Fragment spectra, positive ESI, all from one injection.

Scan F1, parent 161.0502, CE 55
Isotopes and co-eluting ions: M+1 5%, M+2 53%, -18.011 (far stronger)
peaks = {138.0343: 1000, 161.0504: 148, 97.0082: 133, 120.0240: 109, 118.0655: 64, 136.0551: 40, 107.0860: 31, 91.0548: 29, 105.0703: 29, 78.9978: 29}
No annotation. Retention time: 310 s.

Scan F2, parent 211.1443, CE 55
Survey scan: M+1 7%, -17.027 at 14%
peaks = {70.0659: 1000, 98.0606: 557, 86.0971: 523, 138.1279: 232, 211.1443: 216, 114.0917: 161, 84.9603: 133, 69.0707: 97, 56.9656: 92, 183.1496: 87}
C11H18N2O2, [M+H]+: Cyclo(proline-leucine) or an isomer (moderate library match). N1C(=O)C2CCCN2C(=O)C1CC(C)C. Compound class: Organic acids and derivatives > Carboxylic acids and derivatives. Retention time: 313 s.
Assigned peaks: 211.1443: C11H19N2O2+ (precursor) | 183.1496: C10H19N2O+ (CO lost) | 138.1279: C9H16N+ (C2H3NO2 lost) | 114.0917: C6H12NO+ (C5H7NO lost) | 98.0606: C5H8NO+ (C6H11NO lost) | 86.0971: C5H12N+ (C6H7NO2 lost) | 70.0659: C4H8N+ (C7H11NO2 lost)

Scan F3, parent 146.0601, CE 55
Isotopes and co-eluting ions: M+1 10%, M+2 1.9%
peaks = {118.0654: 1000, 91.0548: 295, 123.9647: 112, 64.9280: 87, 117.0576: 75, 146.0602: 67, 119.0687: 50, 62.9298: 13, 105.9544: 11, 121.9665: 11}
The ion is C9H8NO+. Retention time: 319 s.
Assigned peaks: 146.0602: C9H8NO+ (precursor) | 118.0654: C8H8N+ (CO lost) | 91.0548: C7H7+ (C2HNO lost)

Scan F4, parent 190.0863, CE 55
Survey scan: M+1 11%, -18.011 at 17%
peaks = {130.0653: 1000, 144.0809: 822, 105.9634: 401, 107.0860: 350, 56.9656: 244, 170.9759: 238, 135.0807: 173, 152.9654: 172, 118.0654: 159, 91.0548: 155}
Likely formula C11H11NO2 ([M+H]+, ion C11H12NO2+). Retention time: 319 s.
Chance of each structure for C11H11NO2 [M+H]+: 2-hydroxy-3-(1H-indol-3-yl)propanal, O=CC(O)Cc1c[nH]c2ccccc12: 15% | something else: 85%
Assigned peaks: 144.0809: C10H10N+ (CH2O2 lost) | 135.0807: C9H11O+ (C2HNO lost) | 130.0653: C9H8N+ (C2H4O2 lost) | 118.0654: C8H8N+ (C3H4O2 lost) | 107.0860: C8H11+ (C3HNO2 lost) | 91.0548: C7H7+ (C4H5NO2 lost)

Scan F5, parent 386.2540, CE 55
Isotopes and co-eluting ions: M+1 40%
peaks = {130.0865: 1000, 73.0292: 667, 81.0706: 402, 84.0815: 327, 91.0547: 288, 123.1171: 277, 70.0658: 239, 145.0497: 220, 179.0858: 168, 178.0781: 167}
Level 4: C20H36NO6+. Retention time: 327 s.
Assigned peaks: 179.0858: C14H11+ | 178.0781: C14H10+• | 145.0497: C6H9O4+ | 130.0865: C6H12NO2+ | 123.1171: C9H15+ | 91.0547: C7H7+ | 84.0815: C5H10N+ | 81.0706: C6H9+ | 73.0292: C3H5O2+ | 70.0658: C4H8N+

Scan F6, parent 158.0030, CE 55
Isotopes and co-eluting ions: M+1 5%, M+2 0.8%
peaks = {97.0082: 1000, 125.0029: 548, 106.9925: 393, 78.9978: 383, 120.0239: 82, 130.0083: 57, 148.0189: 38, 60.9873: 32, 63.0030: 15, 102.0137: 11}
No annotation. Retention time: 329 s.

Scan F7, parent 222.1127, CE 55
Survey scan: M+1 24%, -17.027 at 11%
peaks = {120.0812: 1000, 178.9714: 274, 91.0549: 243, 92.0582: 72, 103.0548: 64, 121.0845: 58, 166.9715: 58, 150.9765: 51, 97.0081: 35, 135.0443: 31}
Likely formula C12H15NO3 ([M+H]+, ion C12H16NO3+). Retention time: 329 s.
Assigned peaks: 120.0812: C8H10N+ (C4H6O3 lost) | 103.0548: C8H7+ (C4H9NO3 lost) | 91.0549: C7H7+ (C5H9NO3 lost)

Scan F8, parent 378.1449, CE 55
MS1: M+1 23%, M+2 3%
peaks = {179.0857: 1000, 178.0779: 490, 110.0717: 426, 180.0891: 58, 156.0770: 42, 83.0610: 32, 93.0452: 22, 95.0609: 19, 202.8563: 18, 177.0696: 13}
Likely formula C21H19N3O4 ([M+H]+, ion C21H20N3O4+). Retention time: 330 s.
Chance of each structure for C21H19N3O4 [M+H]+: O=C(NC(Cc1cnc[nH]1)C(=O)O)OCC1c2ccccc2-c2ccccc21: 55% | NC(Cc1cnc[nH]1)(C(=O)O)C(=O)OCC1c2ccccc2-c2ccccc21: 4% | O=C(NC(Cc1ccn[nH]1)C(=O)O)OCC1c2ccccc2-c2ccccc21: 4% | O=C(NC(Cn1cccn1)C(=O)O)OCC1c2ccccc2-c2ccccc21: 3% | something else: 34%
Assigned peaks: 179.0857: C14H11+ (C7H9N3O4 lost) | 178.0779: C14H10+• | 156.0770: C6H10N3O2+ | 110.0717: C5H8N3+

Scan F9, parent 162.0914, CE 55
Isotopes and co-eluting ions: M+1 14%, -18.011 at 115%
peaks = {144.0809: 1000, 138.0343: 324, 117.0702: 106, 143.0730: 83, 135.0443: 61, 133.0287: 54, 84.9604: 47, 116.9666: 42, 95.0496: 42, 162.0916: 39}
Likely formula C10H11NO ([M+H]+, ion C10H12NO+). Retention time: 340 s.
Chance of each structure for C10H11NO [M+H]+: Indole-3-ethanol, OCCc1c[nH]c2ccccc12: 10% | Dereplicator Identification - Pediculine, CC1C=C(CO)c2ccncc21: 6% | something else: 84%
Assigned peaks: 162.0916: C10H12NO+ (precursor) | 144.0809: C10H10N+ (H2O lost) | 117.0702: C9H9+ (CH3NO lost) | 95.0496: C6H7O+ (C4H5N lost)

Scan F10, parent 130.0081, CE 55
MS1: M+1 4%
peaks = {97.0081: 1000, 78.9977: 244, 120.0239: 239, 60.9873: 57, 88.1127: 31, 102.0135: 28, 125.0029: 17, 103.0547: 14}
Unknown. Retention time: 344 s.

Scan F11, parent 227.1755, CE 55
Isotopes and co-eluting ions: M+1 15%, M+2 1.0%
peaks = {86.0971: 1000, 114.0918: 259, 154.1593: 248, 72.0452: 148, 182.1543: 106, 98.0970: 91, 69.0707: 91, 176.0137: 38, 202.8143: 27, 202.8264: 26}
The ion is C12H23N2O2+. Class: Carboxylic acids and derivatives. Retention time: 347 s.
Assigned peaks: 182.1543: C11H20NO+ (CH3NO lost) | 154.1593: C10H20N+ (C2H3NO2 lost) | 114.0918: C6H12NO+ (C6H11NO lost) | 98.0970: C6H12N+ (C6H11NO2 lost) | 86.0971: C5H12N+ (C7H11NO2 lost) | 72.0452: C3H6NO+ (C9H17NO lost) | 69.0707: C5H9+ (C7H14N2O2 lost)

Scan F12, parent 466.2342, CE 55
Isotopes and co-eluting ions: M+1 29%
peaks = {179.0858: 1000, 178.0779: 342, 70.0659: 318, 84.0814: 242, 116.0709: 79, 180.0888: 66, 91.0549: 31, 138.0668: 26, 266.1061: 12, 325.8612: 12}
The ion is C26H32N3O5+. Class: Fluorenes. Retention time: 347 s.
Assigned peaks: 179.0858: C14H11+ | 178.0779: C14H10+• | 116.0709: C5H10NO2+ | 84.0814: C5H10N+ | 70.0659: C4H8N+

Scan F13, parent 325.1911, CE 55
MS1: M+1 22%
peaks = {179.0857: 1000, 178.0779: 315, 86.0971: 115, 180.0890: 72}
The ion is C20H25N2O2+. Class: Fluorenes. Retention time: 348 s.
Assigned peaks: 179.0857: C14H11+ (C6H14N2O2 lost) | 178.0779: C14H10+• | 86.0971: C5H12N+

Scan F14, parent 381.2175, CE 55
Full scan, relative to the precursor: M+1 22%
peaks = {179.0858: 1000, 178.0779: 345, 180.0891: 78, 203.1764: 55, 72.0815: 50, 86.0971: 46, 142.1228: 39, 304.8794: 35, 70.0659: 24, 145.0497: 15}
Likely formula C23H28N2O3 ([M+H]+, ion C23H29N2O3+). Class: Fluorenes. Retention time: 352 s.
Chance of each structure for C23H28N2O3 [M+H]+: CCC(=O)NCCCCCNC(=O)OCC1c2ccccc2-c2ccccc21 (in silico): 21% | something else: 79%
Assigned peaks: 179.0858: C14H11+ | 178.0779: C14H10+• | 86.0971: C5H12N+ | 72.0815: C4H10N+

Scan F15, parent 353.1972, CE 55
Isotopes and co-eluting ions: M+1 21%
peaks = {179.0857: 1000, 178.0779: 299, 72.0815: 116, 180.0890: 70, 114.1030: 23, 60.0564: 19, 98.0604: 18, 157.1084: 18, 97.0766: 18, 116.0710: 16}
Likely formula C20H24N4O2 ([M+H]+, ion C20H25N4O2+). Retention time: 354 s.
Chance of each structure for C20H24N4O2 [M+H]+: N=C(N)NCCCCNC(=O)OCC1c2ccccc2-c2ccccc21 (in silico): 22% | something else: 78%
Assigned peaks: 179.0857: C14H11+ (C6H14N4O2 lost) | 178.0779: C14H10+• | 72.0815: C4H10N+

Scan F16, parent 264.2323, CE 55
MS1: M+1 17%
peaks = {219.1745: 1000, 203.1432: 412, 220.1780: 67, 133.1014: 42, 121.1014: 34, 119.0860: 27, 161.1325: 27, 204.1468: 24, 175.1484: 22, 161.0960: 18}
The ion is C17H30NO+. Class: Benzene and substituted derivatives. Retention time: 357 s.
Assigned peaks: 219.1745: C15H23O+ (C2H7N lost) | 133.1014: C10H13+ (C7H17NO lost)

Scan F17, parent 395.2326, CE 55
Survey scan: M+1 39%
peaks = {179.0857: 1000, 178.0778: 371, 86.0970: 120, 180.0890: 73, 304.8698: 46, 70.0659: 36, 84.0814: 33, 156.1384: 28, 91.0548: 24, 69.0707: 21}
The ion is C24H31N2O3+. Class: Fluorenes. Retention time: 359 s.
Assigned peaks: 179.0857: C14H11+ | 178.0778: C14H10+• | 86.0970: C5H12N+

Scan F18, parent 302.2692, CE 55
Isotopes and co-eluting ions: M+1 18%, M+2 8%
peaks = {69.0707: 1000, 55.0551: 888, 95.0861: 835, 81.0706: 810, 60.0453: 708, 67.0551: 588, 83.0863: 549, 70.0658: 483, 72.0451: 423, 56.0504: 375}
Likely formula C17H35NO3 ([M+H]+, ion C17H36NO3+). Retention time: 363 s.
Assigned peaks: 95.0861: C7H11+ | 83.0863: C6H11+ | 81.0706: C6H9+ | 72.0451: C3H6NO+ | 70.0658: C4H8N+ | 69.0707: C5H9+ | 67.0551: C5H7+ | 60.0453: C2H6NO+ | 56.0504: C3H6N+ | 55.0551: C4H7+

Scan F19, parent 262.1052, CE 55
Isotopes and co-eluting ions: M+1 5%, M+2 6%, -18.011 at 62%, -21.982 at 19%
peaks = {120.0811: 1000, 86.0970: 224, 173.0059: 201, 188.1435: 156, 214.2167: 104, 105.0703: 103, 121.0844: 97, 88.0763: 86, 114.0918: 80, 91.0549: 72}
Likely formula C12H17NO4 ([M+Na]+, ion C12H17NNaO4+). This ion alone may not settle the call. Retention time: 364 s.
Assigned peaks: 120.0811: C8H10N+ (C4H7NaO4 lost) | 114.0918: C6H12NO+ (C6H5NaO3 lost) | 105.0703: C8H9+ (C4H8NNaO4 lost) | 91.0549: C7H7+ (C5H10NNaO4 lost) | 88.0763: C4H10NO+ (C8H7NaO3 lost) | 86.0970: C5H12N+ (C7H5NaO4 lost)

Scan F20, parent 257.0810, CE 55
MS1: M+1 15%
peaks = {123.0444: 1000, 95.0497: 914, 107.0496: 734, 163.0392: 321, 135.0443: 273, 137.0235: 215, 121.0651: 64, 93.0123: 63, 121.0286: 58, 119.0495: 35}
[M+H]+, C15H12O4, O=C1c2ccc(O)cc2OCC1c1ccc(O)cc1, Dihydrodaidzein [level 2]. Compound class: Phenylpropanoids and polyketides / Isoflavonoids. Retention time: 368 s.
Assigned peaks: 163.0392: C9H7O3+ from *C1COc2cc(O)ccc2C1=O | 137.0235: C7H5O3+ (C8H8O lost) | 135.0443: C8H7O2+ (C7H6O2 lost) | 123.0444: C7H7O2+ (C8H6O2 lost) | 121.0651: C8H9O+ (C7H4O3 lost) | 121.0286: C7H5O2+ (C8H8O2 lost) | 119.0495: C8H7O+ (C7H6O3 lost) | 107.0496: C7H7O+ (C8H6O3 lost) | 95.0497: C6H7O+ from *c1ccc(O)cc1

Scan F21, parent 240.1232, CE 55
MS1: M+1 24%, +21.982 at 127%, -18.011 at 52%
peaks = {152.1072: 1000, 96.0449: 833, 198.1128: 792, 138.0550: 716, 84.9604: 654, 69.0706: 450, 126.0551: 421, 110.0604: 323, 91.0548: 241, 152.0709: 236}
Likely formula C12H17NO4 ([M+H]+, ion C12H18NO4+). Class: Carboxylic acids and derivatives. Retention time: 373 s.
Assigned peaks: 198.1128: C10H16NO3+ (C2H2O lost) | 152.1072: C9H14NO+ (C3H4O3 lost) | 152.0709: C8H10NO2+ (C4H8O2 lost) | 138.0550: C7H8NO2+ (C5H10O2 lost) | 126.0551: C6H8NO2+ (C6H10O2 lost) | 110.0604: C6H8NO+ (C6H10O3 lost) | 96.0449: C5H6NO+ (C7H12O3 lost) | 91.0548: C7H7+ (C5H11NO4 lost) | 69.0706: C5H9+ (C7H9NO4 lost)

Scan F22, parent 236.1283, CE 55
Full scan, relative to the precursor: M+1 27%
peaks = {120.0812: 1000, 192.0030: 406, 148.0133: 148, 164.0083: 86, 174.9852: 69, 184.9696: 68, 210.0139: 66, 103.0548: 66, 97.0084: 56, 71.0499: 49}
Likely formula C13H17NO3 ([M+H]+, ion C13H18NO3+). Class: Carboxylic acids and derivatives. Retention time: 374 s.
Assigned peaks: 120.0812: C8H10N+ (C5H8O3 lost) | 103.0548: C8H7+ (C5H11NO3 lost) | 71.0499: C4H7O+ (C9H11NO2 lost)

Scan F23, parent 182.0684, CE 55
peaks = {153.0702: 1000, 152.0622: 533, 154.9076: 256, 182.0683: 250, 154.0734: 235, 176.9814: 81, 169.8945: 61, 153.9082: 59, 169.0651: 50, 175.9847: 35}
No confident match or formula. Retention time: 385 s.

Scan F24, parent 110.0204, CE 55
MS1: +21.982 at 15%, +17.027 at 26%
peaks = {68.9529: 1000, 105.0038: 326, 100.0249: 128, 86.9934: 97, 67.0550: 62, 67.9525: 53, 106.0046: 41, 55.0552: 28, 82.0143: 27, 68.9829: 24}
Unknown. Retention time: 385 s.

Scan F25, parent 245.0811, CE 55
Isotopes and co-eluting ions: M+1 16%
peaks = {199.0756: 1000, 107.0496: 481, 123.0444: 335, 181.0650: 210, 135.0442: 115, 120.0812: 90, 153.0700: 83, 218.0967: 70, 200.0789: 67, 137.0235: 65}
Likely formula C14H12O4 ([M+H]+, ion C14H13O4+). Class: Stilbenes. Retention time: 394 s.
Chance of each structure for C14H12O4 [M+H]+: O=C(Cc1ccc(O)cc1)c1ccc(O)cc1O: 38% | something else: 62%
Assigned peaks: 199.0756: C13H11O2+ (CH2O2 lost) | 181.0650: C13H9O+ (CH2O2 + H2O lost) | 153.0700: C12H9+ (C2H4O4 lost) | 137.0235: C7H5O3+ (C7H8O lost) | 135.0442: C8H7O2+ (C6H6O2 lost) | 123.0444: C7H7O2+ (C7H6O2 lost) | 107.0496: C7H7O+ (C7H6O3 lost)

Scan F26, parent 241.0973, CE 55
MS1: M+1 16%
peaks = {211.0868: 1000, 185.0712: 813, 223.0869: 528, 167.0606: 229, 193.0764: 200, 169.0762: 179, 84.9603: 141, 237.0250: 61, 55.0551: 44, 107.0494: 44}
Likely formula C14H12N2O2 ([M+H]+, ion C14H13N2O2+). Retention time: 395 s.
Chance of each structure for C14H12N2O2 [M+H]+: 3-hydroxy-1-(9H-pyrido[3,4-b]indol-1-yl)propan-1-one, O=C(CCO)c1nccc2c1[nH]c1ccccc12 (in silico): 18% | something else: 82%
Assigned peaks: 223.0869: C14H11N2O+ (H2O lost) | 211.0868: C13H11N2O+ (CH2O lost) | 193.0764: C13H9N2+ (CH4O2 lost) | 185.0712: C11H9N2O+ (C3H4O lost) | 169.0762: C11H9N2+ (C3H4O2 lost) | 167.0606: C11H7N2+ (C3H6O2 lost) | 107.0494: C7H7O+ (C7H6N2O lost) | 55.0551: C4H7+ (C10H6N2O2 lost)

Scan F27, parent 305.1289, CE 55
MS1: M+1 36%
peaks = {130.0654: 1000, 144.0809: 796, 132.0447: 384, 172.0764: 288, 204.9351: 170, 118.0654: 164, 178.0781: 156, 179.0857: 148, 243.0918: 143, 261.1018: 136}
Likely formula C19H16N2O2 ([M+H]+, ion C19H17N2O2+). Class: Indoles and derivatives. Retention time: 400 s.
Assigned peaks: 179.0857: C14H11+ (C5H6N2O2 lost) | 178.0781: C14H10+• | 172.0764: C11H10NO+ (C8H7NO lost) | 144.0809: C10H10N+ (C9H7NO2 lost) | 132.0447: C8H6NO+ (C11H11NO lost) | 130.0654: C9H8N+ (C10H9NO2 lost) | 118.0654: C8H8N+ (C11H9NO2 lost)

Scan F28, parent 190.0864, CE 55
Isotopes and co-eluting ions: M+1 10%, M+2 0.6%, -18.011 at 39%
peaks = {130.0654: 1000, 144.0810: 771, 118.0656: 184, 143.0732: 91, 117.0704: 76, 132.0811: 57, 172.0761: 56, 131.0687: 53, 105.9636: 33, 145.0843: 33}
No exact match. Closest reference: 2-hydroxy-3-(1H-indol-3-yl)butanoic acid, CC(c1c[nH]c2ccccc12)C(O)C(=O)O ([M+H]+ 220.0968), shifted by -30.0106 (-CH2O). Formula C11H11NO2, [M+H]+. The formula is firmer than the structure. Retention time: 402 s.
Assigned peaks: 172.0761: C11H10NO+ (H2O lost) | 144.0810: C10H10N+ (CH2O2 lost) | 132.0811: C9H10N+ (C2H2O2 lost) | 130.0654: C9H8N+ (C2H4O2 lost) | 118.0656: C8H8N+ (C3H4O2 lost)

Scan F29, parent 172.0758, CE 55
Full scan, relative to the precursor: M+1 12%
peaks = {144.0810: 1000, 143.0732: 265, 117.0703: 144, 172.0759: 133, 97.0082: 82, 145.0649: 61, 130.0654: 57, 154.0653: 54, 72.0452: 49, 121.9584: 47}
The ion is C11H10NO+. Retention time: 404 s.
Chance of each structure for C11H9NO [M+H]+: 2-(1H-indol-3-yl)prop-2-enal, C=C(C=O)c1c[nH]c2ccccc12: 34% | something else: 66%
Assigned peaks: 172.0759: C11H10NO+ (precursor) | 154.0653: C11H8N+ (H2O lost) | 145.0649: C10H9O+ (HCN lost) | 144.0810: C10H10N+ (CO lost) | 143.0732: C10H9N+• | 130.0654: C9H8N+ (C2H2O lost) | 117.0703: C9H9+ (C2HNO lost) | 72.0452: C3H6NO+ (C8H4 lost)

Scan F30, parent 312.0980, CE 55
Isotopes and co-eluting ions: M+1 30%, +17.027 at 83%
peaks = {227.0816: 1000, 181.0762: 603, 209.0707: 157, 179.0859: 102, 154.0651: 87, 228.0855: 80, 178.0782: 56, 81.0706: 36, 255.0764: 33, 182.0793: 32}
Likely formula C16H13N3O4 ([M+H]+, ion C16H14N3O4+). Retention time: 405 s.
Chance of each structure for C16H13N3O4 [M+H]+: CC(=O)c1nc(C(=O)NCC(=O)O)cc2c1[nH]c1ccccc12 (in silico): 17% | something else: 83%
Assigned peaks: 227.0816: C13H11N2O2+ (C3H3NO2 lost) | 181.0762: C12H9N2+ (C4H5NO4 lost) | 179.0859: C14H11+ (C2H3N3O4 lost) | 154.0651: C11H8N+ (C5H6N2O4 lost)

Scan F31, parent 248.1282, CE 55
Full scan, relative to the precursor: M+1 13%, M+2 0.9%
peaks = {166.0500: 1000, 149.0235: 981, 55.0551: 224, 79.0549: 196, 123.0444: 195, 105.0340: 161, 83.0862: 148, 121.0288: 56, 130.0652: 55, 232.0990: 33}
Likely formula C14H17NO3 ([M+H]+, ion C14H18NO3+). Class: Benzene and substituted derivatives. Retention time: 412 s.
Assigned peaks: 166.0500: C8H8NO3+ (C6H10 lost) | 149.0235: C8H5O3+ (C6H13N lost) | 130.0652: C9H8N+ (C5H10O3 lost) | 123.0444: C7H7O2+ (C7H11NO lost) | 121.0288: C7H5O2+ (C7H13NO lost) | 105.0340: C7H5O+ (C7H13NO2 lost) | 83.0862: C6H11+ (C8H7NO3 lost) | 79.0549: C6H7+ (C8H11NO3 lost) | 55.0551: C4H7+ (C10H11NO3 lost)

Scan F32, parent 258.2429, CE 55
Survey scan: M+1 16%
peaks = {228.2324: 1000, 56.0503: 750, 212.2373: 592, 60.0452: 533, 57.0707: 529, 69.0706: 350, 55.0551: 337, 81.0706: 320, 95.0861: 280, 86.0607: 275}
The ion is C15H32NO2+. Retention time: 423 s.
Assigned peaks: 228.2324: C14H30NO+ (CH2O lost) | 212.2373: C14H30N+ (CH2O2 lost) | 95.0861: C7H11+ (C8H21NO2 lost) | 86.0607: C4H8NO+ (C11H24O lost) | 81.0706: C6H9+ (C9H23NO2 lost) | 69.0706: C5H9+ (C10H23NO2 lost) | 60.0452: C2H6NO+ (C13H26O lost) | 57.0707: C4H9+ | 56.0503: C3H6N+ | 55.0551: C4H7+

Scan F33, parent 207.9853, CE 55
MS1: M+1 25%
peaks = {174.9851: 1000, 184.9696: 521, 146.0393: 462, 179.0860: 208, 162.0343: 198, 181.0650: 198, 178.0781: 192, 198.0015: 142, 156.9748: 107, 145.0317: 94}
No confident match or formula. Retention time: 430 s.

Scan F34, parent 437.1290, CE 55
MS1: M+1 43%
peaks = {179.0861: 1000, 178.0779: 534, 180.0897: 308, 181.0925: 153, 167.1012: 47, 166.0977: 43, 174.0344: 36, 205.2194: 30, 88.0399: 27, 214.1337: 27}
Not annotated. Retention time: 431 s.

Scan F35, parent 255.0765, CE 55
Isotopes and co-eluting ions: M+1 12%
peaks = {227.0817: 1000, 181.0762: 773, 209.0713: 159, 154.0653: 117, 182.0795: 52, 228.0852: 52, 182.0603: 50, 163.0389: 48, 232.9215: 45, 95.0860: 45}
Likely formula C14H10N2O3 ([M+H]+, ion C14H11N2O3+). Retention time: 436 s.
Chance of each structure for C14H10N2O3 [M+H]+: 9H-Pyrido(3,4-b)indole-3-carboxylic acid, 1-acetyl-, CC(=O)c1nc(C(=O)O)cc2c1[nH]c1ccccc12: 15% | O=C(O)c1cc2c([nH]c3ccccc32)c(C=CO)n1 (in silico): 10% | something else: 75%
Assigned peaks: 227.0817: C13H11N2O2+ (CO lost) | 209.0713: C13H9N2O+ (CH2O2 lost) | 182.0603: C12H8NO+ (C2H3NO2 lost) | 181.0762: C12H9N2+ (C2H2O3 lost) | 163.0389: C9H7O3+ (C5H4N2 lost) | 154.0653: C11H8N+ (C3H3NO3 lost)

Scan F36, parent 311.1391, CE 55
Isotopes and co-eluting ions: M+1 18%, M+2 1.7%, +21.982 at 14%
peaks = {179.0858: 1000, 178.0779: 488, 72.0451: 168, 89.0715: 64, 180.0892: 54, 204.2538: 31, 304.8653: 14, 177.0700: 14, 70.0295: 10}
Likely formula C18H18N2O3 ([M+H]+, ion C18H19N2O3+). Class: Fluorenes. Retention time: 440 s.
Chance of each structure: 9H-fluoren-9-ylmethyl N-(3-amino-3-oxopropyl)carbamate, NC(=O)CCNC(=O)OCC1c2ccccc2-c2ccccc21 as [M+H]+ (in silico): 14% | 9H-fluoren-9-ylmethyl 3-oxoazetidine-1-carboxylate, O=C1CN(C(=O)OCC2c3ccccc3-c3ccccc32)C1 as [M+NH4]+: 5% | something else: 81%
Assigned peaks: 179.0858: C14H11+ (C4H8N2O3 lost) | 178.0779: C14H10+• | 89.0715: C3H9N2O+ | 72.0451: C3H6NO+

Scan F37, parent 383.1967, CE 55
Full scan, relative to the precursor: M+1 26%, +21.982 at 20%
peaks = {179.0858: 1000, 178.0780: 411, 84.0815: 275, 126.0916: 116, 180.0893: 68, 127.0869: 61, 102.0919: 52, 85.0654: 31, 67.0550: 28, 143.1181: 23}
Likely formula C22H26N2O4 ([M+H]+, ion C22H27N2O4+). Class: Fluorenes. Retention time: 442 s.
Assigned peaks: 179.0858: C14H11+ | 178.0780: C14H10+• | 127.0869: C6H11N2O+ | 126.0916: C7H12NO+ | 102.0919: C5H12NO+ | 84.0815: C5H10N+

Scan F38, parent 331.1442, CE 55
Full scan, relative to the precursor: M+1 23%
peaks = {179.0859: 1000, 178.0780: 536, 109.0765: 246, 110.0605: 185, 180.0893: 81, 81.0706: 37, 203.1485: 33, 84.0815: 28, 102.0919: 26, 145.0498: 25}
Likely formula C21H18N2O2 ([M+H]+, ion C21H19N2O2+). Class: Fluorenes. Retention time: 442 s.
Chance of each structure for C21H18N2O2 [M+H]+: 9H-fluoren-9-ylmethyl N-(pyridin-2-ylmethyl)carbamate, O=C(NCc1ccccn1)OCC1c2ccccc2-c2ccccc21: 48% | something else: 52%
Assigned peaks: 179.0859: C14H11+ (C7H8N2O2 lost) | 178.0780: C14H10+• | 110.0605: C6H8NO+ | 109.0765: C6H9N2+

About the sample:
Species: Bacteroides fragilis
MS platform: Thermo Q-Exactive HF
This injection: strain: ATCC 25285; time: 24 h; method: Fmoc-derivatization-LC-HRMS; treatment: 13C-labelled inulin tracer; material: microbial cells; sample source: Bacteroides fragilis cells
Data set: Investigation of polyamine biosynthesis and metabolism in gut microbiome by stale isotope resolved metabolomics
